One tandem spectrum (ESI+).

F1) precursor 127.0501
54.0344: 1 C3H4N+
55.9348: 3
56.0499: 1 C3H6N+
67.9350: 2
81.0335: 2
81.0698: 1
82.0288: 1 C4H4NO+
84.0444: 7 C4H6NO+
84.0810: 4
84.9598: 1
85.9455: 1
98.9841: 14
103.9555: 1
109.0283: 2
109.0394: 6 C5H5N2O+
110.0236: 27 C5H4NO2+
110.0793: 2
127.0501: 100 C5H7N2O2+ (precursor)
Which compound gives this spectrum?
Likely formula C5H6N2O2 ([M+H]+, ion C5H7N2O2+). Observed at 0.4 min.
Ranked candidates for C5H6N2O2 [M+H]+: 0.27 Thymine, Cc1cnc(O)nc1O | 0.73 other

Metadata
Source given for the study: environmental samples
Instrument: Q Exactive
Preparation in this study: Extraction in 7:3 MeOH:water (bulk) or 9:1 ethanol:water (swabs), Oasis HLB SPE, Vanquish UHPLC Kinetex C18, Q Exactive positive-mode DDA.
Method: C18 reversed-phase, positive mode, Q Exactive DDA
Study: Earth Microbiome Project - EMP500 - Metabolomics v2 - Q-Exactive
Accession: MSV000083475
